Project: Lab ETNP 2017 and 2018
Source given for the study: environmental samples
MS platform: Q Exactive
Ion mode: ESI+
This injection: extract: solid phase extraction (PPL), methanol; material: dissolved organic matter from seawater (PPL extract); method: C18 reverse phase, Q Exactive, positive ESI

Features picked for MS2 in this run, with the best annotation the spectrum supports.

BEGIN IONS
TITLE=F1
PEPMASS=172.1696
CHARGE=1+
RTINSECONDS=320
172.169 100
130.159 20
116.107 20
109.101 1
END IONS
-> Ion C10H22NO+, likely [M+H]+ of C10H21NO; structure open. Class: Carboxylic acids and derivatives. Estimated probability 0.98.
Peak formulas, by exact mass: 116.107 = C6H14NO+ | 130.159 = C8H20N+ | 172.169 = C10H22NO+ (precursor)
Candidates for C10H21NO [M+H]+, with the chance of each: N,N-Dibutylacetamide, CCCCN(CCCC)C(C)=O, p=0.17 | other, p=0.83

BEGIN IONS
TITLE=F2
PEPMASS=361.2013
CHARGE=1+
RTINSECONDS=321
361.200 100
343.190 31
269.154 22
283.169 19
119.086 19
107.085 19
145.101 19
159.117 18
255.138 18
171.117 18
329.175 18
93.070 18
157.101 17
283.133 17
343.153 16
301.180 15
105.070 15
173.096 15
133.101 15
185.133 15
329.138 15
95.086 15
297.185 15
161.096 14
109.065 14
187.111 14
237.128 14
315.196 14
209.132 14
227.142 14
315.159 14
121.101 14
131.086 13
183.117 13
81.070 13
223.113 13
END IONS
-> Ion formula C21H29O5+; adduct and structure open. Estimated probability 1.00.
Peak formulas, by exact mass: 81.070 = C6H9+ | 93.070 = C7H9+ | 95.086 = C7H11+ | 105.070 = C8H9+ | 107.085 = C8H11+ | 109.065 = C7H9O+ | 119.086 = C9H11+ | 121.101 = C9H13+ | 131.086 = C10H11+ | 133.101 = C10H13+ | 145.101 = C11H13+ | 157.101 = C12H13+ | 159.117 = C12H15+ | 161.096 = C11H13O+ | 171.117 = C13H15+ | 173.096 = C12H13O+ | 183.117 = C14H15+ | 185.133 = C14H17+ | 187.111 = C13H15O+ | 209.132 = C16H17+ | 227.142 = C16H19O+ | 255.138 = C17H19O2+ | 269.154 = C18H21O2+ | 283.133 = C18H19O3+ | 283.169 = C19H23O2+ | 297.185 = C20H25O2+ | 301.180 = C19H25O3+ | 315.159 = C19H23O4+ | 315.196 = C20H27O3+ | 329.175 = C20H25O4+ | 343.190 = C21H27O4+ | 361.200 = C21H29O5+ (precursor)

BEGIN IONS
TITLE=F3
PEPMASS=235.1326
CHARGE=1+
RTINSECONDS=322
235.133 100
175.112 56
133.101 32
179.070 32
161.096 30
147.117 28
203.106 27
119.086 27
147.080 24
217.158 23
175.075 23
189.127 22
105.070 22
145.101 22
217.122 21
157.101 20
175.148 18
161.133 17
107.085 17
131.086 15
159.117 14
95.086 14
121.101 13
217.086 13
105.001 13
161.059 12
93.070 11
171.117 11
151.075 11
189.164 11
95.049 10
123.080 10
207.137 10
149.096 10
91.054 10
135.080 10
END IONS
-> Ion formula C14H19O3+; adduct and structure open. Estimated probability 1.00.
Peak formulas, by exact mass: 91.054 = C7H7+ | 93.070 = C7H9+ | 95.049 = C6H7O+ | 95.086 = C7H11+ | 105.070 = C8H9+ | 107.085 = C8H11+ | 119.086 = C9H11+ | 121.101 = C9H13+ | 123.080 = C8H11O+ | 131.086 = C10H11+ | 133.101 = C10H13+ | 135.080 = C9H11O+ | 145.101 = C11H13+ | 147.080 = C10H11O+ | 147.117 = C11H15+ | 149.096 = C10H13O+ | 151.075 = C9H11O2+ | 157.101 = C12H13+ | 159.117 = C12H15+ | 161.059 = C10H9O2+ | 161.096 = C11H13O+ | 161.133 = C12H17+ | 171.117 = C13H15+ | 175.075 = C11H11O2+ | 175.112 = C12H15O+ | 179.070 = C10H11O3+ | 189.127 = C13H17O+ | 203.106 = C13H15O2+ | 207.137 = C13H19O2+ | 217.122 = C14H17O2+ | 235.133 = C14H19O3+ (precursor)

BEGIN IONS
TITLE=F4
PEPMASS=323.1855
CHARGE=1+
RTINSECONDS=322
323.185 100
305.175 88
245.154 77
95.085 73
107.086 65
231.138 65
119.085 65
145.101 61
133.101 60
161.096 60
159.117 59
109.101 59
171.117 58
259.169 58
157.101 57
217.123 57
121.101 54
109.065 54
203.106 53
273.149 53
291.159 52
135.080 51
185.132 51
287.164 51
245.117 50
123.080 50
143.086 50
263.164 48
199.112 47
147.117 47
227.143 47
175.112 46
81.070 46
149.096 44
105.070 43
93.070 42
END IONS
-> Ion C18H27O5+, likely [M+H]+ of C18H26O5; structure open. Estimated probability 0.70.
Peak formulas, by exact mass: 81.070 = C6H9+ | 93.070 = C7H9+ | 95.085 = C7H11+ | 105.070 = C8H9+ | 107.086 = C8H11+ | 109.065 = C7H9O+ | 109.101 = C8H13+ | 119.085 = C9H11+ | 121.101 = C9H13+ | 123.080 = C8H11O+ | 133.101 = C10H13+ | 135.080 = C9H11O+ | 143.086 = C11H11+ | 145.101 = C11H13+ | 147.117 = C11H15+ | 149.096 = C10H13O+ | 157.101 = C12H13+ | 159.117 = C12H15+ | 161.096 = C11H13O+ | 171.117 = C13H15+ | 175.112 = C12H15O+ | 185.132 = C14H17+ | 203.106 = C13H15O2+ | 217.123 = C14H17O2+ | 227.143 = C16H19O+ | 231.138 = C15H19O2+ | 245.117 = C15H17O3+ | 245.154 = C16H21O2+ | 259.169 = C17H23O2+ | 263.164 = C16H23O3+ | 273.149 = C17H21O3+ | 287.164 = C18H23O3+ | 291.159 = C17H23O4+ | 305.175 = C18H25O4+ | 323.185 = C18H27O5+ (precursor)

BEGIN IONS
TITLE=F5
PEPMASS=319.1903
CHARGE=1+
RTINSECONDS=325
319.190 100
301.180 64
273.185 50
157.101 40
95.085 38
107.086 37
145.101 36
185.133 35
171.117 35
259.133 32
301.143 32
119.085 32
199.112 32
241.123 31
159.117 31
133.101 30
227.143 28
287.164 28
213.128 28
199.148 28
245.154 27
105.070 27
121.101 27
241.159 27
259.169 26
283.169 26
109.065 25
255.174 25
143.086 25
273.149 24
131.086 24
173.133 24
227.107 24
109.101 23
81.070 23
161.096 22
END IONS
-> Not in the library, but it fragments like parthenolide (C=C1C(=O)OC2C1CCC(C)=CCCC1(C)OC21) offset by +70.0419 = +C4H6O. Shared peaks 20, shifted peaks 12. So [M+H]+ of C19H26O4. The link is tentative.
Peak formulas, by exact mass: 81.070 = C6H9+ | 95.085 = C7H11+ | 105.070 = C8H9+ | 107.086 = C8H11+ | 109.065 = C7H9O+ | 109.101 = C8H13+ | 119.085 = C9H11+ | 121.101 = C9H13+ | 131.086 = C10H11+ | 133.101 = C10H13+ | 143.086 = C11H11+ | 145.101 = C11H13+ | 157.101 = C12H13+ | 159.117 = C12H15+ | 161.096 = C11H13O+ | 171.117 = C13H15+ | 185.133 = C14H17+ | 199.112 = C14H15O+ | 213.128 = C15H17O+ | 227.143 = C16H19O+ | 241.123 = C16H17O2+ | 241.159 = C17H21O+ | 245.154 = C16H21O2+ | 255.174 = C18H23O+ | 259.133 = C16H19O3+ | 259.169 = C17H23O2+ | 273.149 = C17H21O3+ | 273.185 = C18H25O2+ | 283.169 = C19H23O2+ | 301.180 = C19H25O3+ | 319.190 = C19H27O4+ (precursor)

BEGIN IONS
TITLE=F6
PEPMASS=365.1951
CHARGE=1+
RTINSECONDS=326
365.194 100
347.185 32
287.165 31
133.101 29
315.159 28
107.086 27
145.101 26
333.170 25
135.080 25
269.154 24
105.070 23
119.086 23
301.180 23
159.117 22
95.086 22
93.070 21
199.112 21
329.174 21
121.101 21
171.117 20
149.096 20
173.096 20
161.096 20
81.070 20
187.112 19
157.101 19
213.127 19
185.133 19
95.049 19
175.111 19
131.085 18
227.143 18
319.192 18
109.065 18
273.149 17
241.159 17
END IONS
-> Ion formula C20H29O6+; adduct and structure open. Estimated probability 1.00.
Peak formulas, by exact mass: 81.070 = C6H9+ | 93.070 = C7H9+ | 95.049 = C6H7O+ | 95.086 = C7H11+ | 105.070 = C8H9+ | 107.086 = C8H11+ | 109.065 = C7H9O+ | 119.086 = C9H11+ | 121.101 = C9H13+ | 131.085 = C10H11+ | 133.101 = C10H13+ | 135.080 = C9H11O+ | 145.101 = C11H13+ | 149.096 = C10H13O+ | 157.101 = C12H13+ | 159.117 = C12H15+ | 161.096 = C11H13O+ | 171.117 = C13H15+ | 173.096 = C12H13O+ | 175.111 = C12H15O+ | 185.133 = C14H17+ | 187.112 = C13H15O+ | 199.112 = C14H15O+ | 213.127 = C15H17O+ | 227.143 = C16H19O+ | 241.159 = C17H21O+ | 269.154 = C18H21O2+ | 273.149 = C17H21O3+ | 287.165 = C18H23O3+ | 301.180 = C19H25O3+ | 315.159 = C19H23O4+ | 319.192 = C19H27O4+ | 329.174 = C20H25O4+ | 333.170 = C19H25O5+ | 347.185 = C20H27O5+ | 365.194 = C20H29O6+ (precursor)

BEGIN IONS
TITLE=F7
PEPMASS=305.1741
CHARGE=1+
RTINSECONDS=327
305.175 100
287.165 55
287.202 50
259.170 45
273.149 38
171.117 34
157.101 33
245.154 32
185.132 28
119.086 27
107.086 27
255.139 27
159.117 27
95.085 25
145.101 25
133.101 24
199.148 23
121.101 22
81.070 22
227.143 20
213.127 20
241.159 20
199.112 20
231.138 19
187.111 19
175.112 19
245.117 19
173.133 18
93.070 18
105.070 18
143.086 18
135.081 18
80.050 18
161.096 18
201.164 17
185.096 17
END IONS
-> Ion formula C18H25O4+; adduct and structure open. Estimated probability 0.99.
Peak formulas, by exact mass: 81.070 = C6H9+ | 93.070 = C7H9+ | 95.085 = C7H11+ | 105.070 = C8H9+ | 107.086 = C8H11+ | 119.086 = C9H11+ | 121.101 = C9H13+ | 133.101 = C10H13+ | 135.081 = C9H11O+ | 143.086 = C11H11+ | 145.101 = C11H13+ | 157.101 = C12H13+ | 159.117 = C12H15+ | 161.096 = C11H13O+ | 171.117 = C13H15+ | 173.133 = C13H17+ | 175.112 = C12H15O+ | 185.096 = C13H13O+ | 185.132 = C14H17+ | 187.111 = C13H15O+ | 199.112 = C14H15O+ | 199.148 = C15H19+ | 201.164 = C15H21+ | 213.127 = C15H17O+ | 227.143 = C16H19O+ | 231.138 = C15H19O2+ | 241.159 = C17H21O+ | 245.117 = C15H17O3+ | 245.154 = C16H21O2+ | 255.139 = C17H19O2+ | 259.170 = C17H23O2+ | 273.149 = C17H21O3+ | 287.165 = C18H23O3+ | 305.175 = C18H25O4+ (precursor)

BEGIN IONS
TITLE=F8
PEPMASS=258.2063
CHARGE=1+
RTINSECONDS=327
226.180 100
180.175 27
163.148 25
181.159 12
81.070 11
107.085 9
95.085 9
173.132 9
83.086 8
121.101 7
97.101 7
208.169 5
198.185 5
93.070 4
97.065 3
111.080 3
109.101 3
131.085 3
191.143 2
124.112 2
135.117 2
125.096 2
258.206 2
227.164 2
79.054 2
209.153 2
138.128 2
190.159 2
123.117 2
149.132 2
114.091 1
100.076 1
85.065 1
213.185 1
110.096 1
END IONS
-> Ion C14H28NO3+, likely [M+H]+ of C14H27NO3; structure open. Class: Fatty Acyls. Estimated probability 0.99.
Peak formulas, by exact mass: 81.070 = C6H9+ | 83.086 = C6H11+ | 93.070 = C7H9+ | 95.085 = C7H11+ | 97.101 = C7H13+ | 107.085 = C8H11+ | 121.101 = C9H13+ | 163.148 = C12H19+ | 173.132 = C13H17+ | 180.175 = C12H22N+ | 181.159 = C12H21O+ | 198.185 = C12H24NO+ | 208.169 = C13H22NO+ | 226.180 = C13H24NO2+ | 258.206 = C14H28NO3+ (precursor)
Candidates for C14H27NO3 [M+H]+, with the chance of each: COC(=O)CCCCCCCCCCCC(N)=O (in silico), p=0.09 | 14-amino-14-oxotetradecanoic acid, NC(=O)CCCCCCCCCCCCC(=O)O (in silico), p=0.03 | other, p=0.88

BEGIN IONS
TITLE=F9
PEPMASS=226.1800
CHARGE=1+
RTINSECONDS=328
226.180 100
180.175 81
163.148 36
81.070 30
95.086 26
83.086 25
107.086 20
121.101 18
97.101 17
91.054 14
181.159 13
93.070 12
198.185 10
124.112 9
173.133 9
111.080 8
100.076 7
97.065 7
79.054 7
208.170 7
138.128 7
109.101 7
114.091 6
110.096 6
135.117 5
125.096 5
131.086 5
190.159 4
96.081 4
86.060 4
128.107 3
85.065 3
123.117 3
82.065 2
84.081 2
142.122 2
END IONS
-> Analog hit: Brassylic acid | O=C(O)CCCCCCCCCCCC(=O)O | [M+H-H2O]+ | delta -0.9840 | +HN -O. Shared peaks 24, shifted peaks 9. That gives C13H24NO2+. Probably O replaced by NH (such as acid to amide); the site is not known. The formula is firmer than the structure. May be an in-source fragment of F8.
Peak formulas, by exact mass: 79.054 = C6H7+ | 81.070 = C6H9+ | 82.065 = C5H8N+ | 83.086 = C6H11+ | 84.081 = C5H10N+ | 85.065 = C5H9O+ | 91.054 = C7H7+ | 93.070 = C7H9+ | 95.086 = C7H11+ | 96.081 = C6H10N+ | 97.065 = C6H9O+ | 97.101 = C7H13+ | 100.076 = C5H10NO+ | 107.086 = C8H11+ | 109.101 = C8H13+ | 110.096 = C7H12N+ | 111.080 = C7H11O+ | 114.091 = C6H12NO+ | 121.101 = C9H13+ | 123.117 = C9H15+ | 124.112 = C8H14N+ | 125.096 = C8H13O+ | 128.107 = C7H14NO+ | 131.086 = C10H11+ | 135.117 = C10H15+ | 138.128 = C9H16N+ | 163.148 = C12H19+ | 173.133 = C13H17+ | 180.175 = C12H22N+ | 181.159 = C12H21O+ | 190.159 = C13H20N+ | 208.170 = C13H22NO+ | 226.180 = C13H24NO2+ (precursor)

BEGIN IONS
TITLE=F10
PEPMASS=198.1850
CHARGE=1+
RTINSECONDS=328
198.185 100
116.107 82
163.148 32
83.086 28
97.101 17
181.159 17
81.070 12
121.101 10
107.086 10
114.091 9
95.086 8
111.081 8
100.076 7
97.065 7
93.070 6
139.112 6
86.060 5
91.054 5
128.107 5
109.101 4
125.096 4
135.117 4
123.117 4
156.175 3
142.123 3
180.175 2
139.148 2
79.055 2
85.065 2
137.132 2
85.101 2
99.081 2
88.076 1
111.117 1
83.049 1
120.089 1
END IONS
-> Ion C12H24NO+, likely [M+H]+ of C12H23NO; structure open. Estimated probability 0.98.
Peak formulas, by exact mass: 81.070 = C6H9+ | 83.086 = C6H11+ | 86.060 = C4H8NO+ | 91.054 = C7H7+ | 93.070 = C7H9+ | 95.086 = C7H11+ | 97.065 = C6H9O+ | 97.101 = C7H13+ | 100.076 = C5H10NO+ | 107.086 = C8H11+ | 109.101 = C8H13+ | 111.081 = C7H11O+ | 114.091 = C6H12NO+ | 116.107 = C6H14NO+ | 121.101 = C9H13+ | 123.117 = C9H15+ | 125.096 = C8H13O+ | 128.107 = C7H14NO+ | 135.117 = C10H15+ | 139.112 = C9H15O+ | 163.148 = C12H19+ | 181.159 = C12H21O+ | 198.185 = C12H24NO+ (precursor)

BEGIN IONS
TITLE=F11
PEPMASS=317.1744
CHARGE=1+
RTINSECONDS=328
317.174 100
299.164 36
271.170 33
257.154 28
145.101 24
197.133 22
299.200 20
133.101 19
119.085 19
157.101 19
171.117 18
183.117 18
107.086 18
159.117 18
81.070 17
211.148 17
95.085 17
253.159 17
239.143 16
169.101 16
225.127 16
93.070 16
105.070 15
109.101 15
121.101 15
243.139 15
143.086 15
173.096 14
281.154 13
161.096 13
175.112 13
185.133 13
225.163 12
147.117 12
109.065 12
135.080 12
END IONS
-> Ion formula C19H25O4+; adduct and structure open. Estimated probability 1.00.
Peak formulas, by exact mass: 81.070 = C6H9+ | 93.070 = C7H9+ | 95.085 = C7H11+ | 105.070 = C8H9+ | 107.086 = C8H11+ | 109.065 = C7H9O+ | 109.101 = C8H13+ | 119.085 = C9H11+ | 121.101 = C9H13+ | 133.101 = C10H13+ | 135.080 = C9H11O+ | 143.086 = C11H11+ | 145.101 = C11H13+ | 147.117 = C11H15+ | 157.101 = C12H13+ | 159.117 = C12H15+ | 161.096 = C11H13O+ | 169.101 = C13H13+ | 171.117 = C13H15+ | 173.096 = C12H13O+ | 175.112 = C12H15O+ | 183.117 = C14H15+ | 185.133 = C14H17+ | 197.133 = C15H17+ | 211.148 = C16H19+ | 225.127 = C16H17O+ | 225.163 = C17H21+ | 239.143 = C17H19O+ | 243.139 = C16H19O2+ | 253.159 = C18H21O+ | 257.154 = C17H21O2+ | 271.170 = C18H23O2+ | 281.154 = C19H21O2+ | 299.164 = C19H23O3+ | 317.174 = C19H25O4+ (precursor)

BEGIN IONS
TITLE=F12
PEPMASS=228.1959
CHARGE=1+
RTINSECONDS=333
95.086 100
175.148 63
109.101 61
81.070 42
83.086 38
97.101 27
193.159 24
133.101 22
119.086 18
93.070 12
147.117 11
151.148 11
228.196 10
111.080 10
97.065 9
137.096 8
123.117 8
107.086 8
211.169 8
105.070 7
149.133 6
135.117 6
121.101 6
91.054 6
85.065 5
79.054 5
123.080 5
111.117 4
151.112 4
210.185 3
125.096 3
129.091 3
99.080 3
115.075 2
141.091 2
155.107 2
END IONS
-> Ion formula C13H26NO2+; adduct and structure open. Class: Fatty Acyls. Estimated probability 1.00.
Peak formulas, by exact mass: 79.054 = C6H7+ | 81.070 = C6H9+ | 83.086 = C6H11+ | 85.065 = C5H9O+ | 91.054 = C7H7+ | 93.070 = C7H9+ | 95.086 = C7H11+ | 97.065 = C6H9O+ | 97.101 = C7H13+ | 105.070 = C8H9+ | 107.086 = C8H11+ | 109.101 = C8H13+ | 111.080 = C7H11O+ | 111.117 = C8H15+ | 119.086 = C9H11+ | 121.101 = C9H13+ | 123.080 = C8H11O+ | 123.117 = C9H15+ | 133.101 = C10H13+ | 135.117 = C10H15+ | 147.117 = C11H15+ | 149.133 = C11H17+ | 151.148 = C11H19+ | 175.148 = C13H19+ | 193.159 = C13H21O+ | 211.169 = C13H23O2+ | 228.196 = C13H26NO2+ (precursor)
